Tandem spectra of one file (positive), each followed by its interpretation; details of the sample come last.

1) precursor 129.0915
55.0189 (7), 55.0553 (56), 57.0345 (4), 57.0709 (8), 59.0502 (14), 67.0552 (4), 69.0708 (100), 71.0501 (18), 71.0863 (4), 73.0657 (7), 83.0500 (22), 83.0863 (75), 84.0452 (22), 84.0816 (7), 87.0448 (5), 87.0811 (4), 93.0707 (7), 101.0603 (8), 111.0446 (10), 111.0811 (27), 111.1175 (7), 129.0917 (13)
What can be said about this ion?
Ion C7H13O2+, likely [M+H]+ of C7H12O2; structure open. Estimated probability 0.91. RT 0.7 min.
Peaks: 55.0189 C3H3O+ (loss of C4H10O); 55.0553 C4H7+ (loss of C3H6O2); 57.0345 C3H5O+ (loss of C4H8O); 57.0709 C4H9+ (loss of C3H4O2); 59.0502 C3H7O+ (loss of C4H6O); 67.0552 C5H7+ (loss of C2H6O2); 69.0708 C5H9+ (loss of C2H4O2); 71.0501 C4H7O+ (loss of C3H6O); 73.0657 C4H9O+ (loss of C3H4O); 83.0500 C5H7O+ (loss of C2H6O); 83.0863 C6H11+ (loss of CH2O2); 87.0448 C4H7O2+ (loss of C3H6); 93.0707 C7H9+ (loss of 2 H2O); 101.0603 C5H9O2+ (loss of C2H4); 111.0811 C7H11O+ (loss of H2O); 129.0917 precursor

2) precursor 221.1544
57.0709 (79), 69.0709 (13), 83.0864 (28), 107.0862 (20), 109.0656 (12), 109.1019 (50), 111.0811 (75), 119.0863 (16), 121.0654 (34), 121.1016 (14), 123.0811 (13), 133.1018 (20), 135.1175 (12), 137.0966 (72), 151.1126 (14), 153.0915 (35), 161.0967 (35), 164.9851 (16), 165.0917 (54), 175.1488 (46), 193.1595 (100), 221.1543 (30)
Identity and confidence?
The ion is C14H21O2+. Estimated probability 1.00. RT 0.8 min.
Peaks: 57.0709 C4H9+; 69.0709 C5H9+; 83.0864 C6H11+; 107.0862 C8H11+; 109.0656 C7H9O+; 109.1019 C8H13+; 111.0811 C7H11O+; 119.0863 C9H11+; 121.0654 C8H9O+; 121.1016 C9H13+; 123.0811 C8H11O+ (loss of C6H10O); 133.1018 C10H13+ (loss of C4H8O2); 135.1175 C10H15+ (loss of C4H6O2); 137.0966 C9H13O+ (loss of C5H8O); 151.1126 C10H15O+ (loss of C4H6O); 153.0915 C9H13O2+ (loss of C5H8); 161.0967 C11H13O+ (loss of C3H8O); 165.0917 C10H13O2+ (loss of C4H8); 175.1488 C13H19+ (loss of CH2O2); 193.1595 C13H21O+ (loss of CO); 221.1543 precursor

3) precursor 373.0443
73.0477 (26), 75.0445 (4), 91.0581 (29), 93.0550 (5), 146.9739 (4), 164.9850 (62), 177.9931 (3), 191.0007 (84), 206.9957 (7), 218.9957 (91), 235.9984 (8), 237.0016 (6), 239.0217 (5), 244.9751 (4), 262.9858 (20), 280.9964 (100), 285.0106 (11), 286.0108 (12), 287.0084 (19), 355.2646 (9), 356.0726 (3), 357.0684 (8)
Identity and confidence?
No annotation. RT 0.8 min.

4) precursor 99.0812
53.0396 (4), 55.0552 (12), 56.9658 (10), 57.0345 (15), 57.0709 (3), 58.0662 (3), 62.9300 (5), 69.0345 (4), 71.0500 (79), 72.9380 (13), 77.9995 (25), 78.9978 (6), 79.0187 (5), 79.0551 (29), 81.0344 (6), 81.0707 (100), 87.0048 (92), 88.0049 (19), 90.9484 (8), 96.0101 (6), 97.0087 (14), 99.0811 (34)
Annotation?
The ion is C6H11O+. Estimated probability 0.92. RT 0.8 min.
Peaks: 53.0396 C4H5+ (loss of C2H6O); 55.0552 C4H7+ (loss of C2H4O); 57.0345 C3H5O+ (loss of C3H6); 71.0500 C4H7O+ (loss of C2H4); 81.0707 C6H9+ (loss of H2O); 99.0811 precursor

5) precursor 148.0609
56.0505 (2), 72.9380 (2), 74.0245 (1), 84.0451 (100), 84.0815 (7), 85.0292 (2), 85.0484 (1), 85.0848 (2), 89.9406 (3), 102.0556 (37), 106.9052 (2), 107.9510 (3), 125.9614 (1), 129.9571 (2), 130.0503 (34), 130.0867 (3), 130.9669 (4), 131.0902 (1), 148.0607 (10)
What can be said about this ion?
[M+H]+ of glutamic acid (C5H9NO4); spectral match. NC(CCC(=O)O)C(=O)O. RT 0.8 min.
Peaks: 56.0505 C3H6N+ (loss of C2H4O4); 84.0451 C4H6NO+ (loss of CH2O2 + H2O); 85.0292 C4H5O2+ (loss of CH5NO2); 102.0556 C4H8NO2+ (loss of CH2O2); 130.0503 C5H8NO3+ (loss of H2O); 148.0607 precursor

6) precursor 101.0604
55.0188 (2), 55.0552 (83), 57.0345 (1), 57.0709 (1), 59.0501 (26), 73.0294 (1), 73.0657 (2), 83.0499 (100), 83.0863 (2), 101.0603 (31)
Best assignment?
The ion is C5H9O2+. Class: Lactones. May be an in-source fragment. Estimated probability 1.00. RT 0.8 min.
Peaks: 55.0552 C4H7+ (loss of CH2O2); 59.0501 C3H7O+ (loss of C2H2O); 83.0499 C5H7O+ (loss of H2O); 101.0603 precursor

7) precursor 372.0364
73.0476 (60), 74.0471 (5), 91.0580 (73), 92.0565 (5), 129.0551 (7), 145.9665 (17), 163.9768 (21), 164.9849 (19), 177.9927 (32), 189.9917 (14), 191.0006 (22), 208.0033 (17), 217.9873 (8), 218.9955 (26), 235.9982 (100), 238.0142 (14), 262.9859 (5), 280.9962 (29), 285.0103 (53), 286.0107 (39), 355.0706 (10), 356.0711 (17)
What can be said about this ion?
Not annotated. RT 0.9 min.

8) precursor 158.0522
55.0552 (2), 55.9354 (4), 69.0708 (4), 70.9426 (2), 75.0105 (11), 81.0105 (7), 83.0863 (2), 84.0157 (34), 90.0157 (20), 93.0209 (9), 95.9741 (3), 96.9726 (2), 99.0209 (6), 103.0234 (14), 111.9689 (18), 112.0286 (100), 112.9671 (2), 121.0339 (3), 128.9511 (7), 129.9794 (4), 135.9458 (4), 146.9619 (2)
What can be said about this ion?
Unknown. RT 0.9 min.

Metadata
Organism: Mus musculus
Acquired on: Q-Exactive
Study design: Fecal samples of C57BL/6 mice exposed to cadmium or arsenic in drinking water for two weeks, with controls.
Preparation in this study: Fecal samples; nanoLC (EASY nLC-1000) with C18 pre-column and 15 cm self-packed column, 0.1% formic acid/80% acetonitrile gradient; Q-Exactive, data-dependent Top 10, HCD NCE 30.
Time: 2 weeks exposure
Material: feces
Strain: C57BL/6
Medium: drinking water
Method: nanoLC Q-Exactive positive DDA
Study: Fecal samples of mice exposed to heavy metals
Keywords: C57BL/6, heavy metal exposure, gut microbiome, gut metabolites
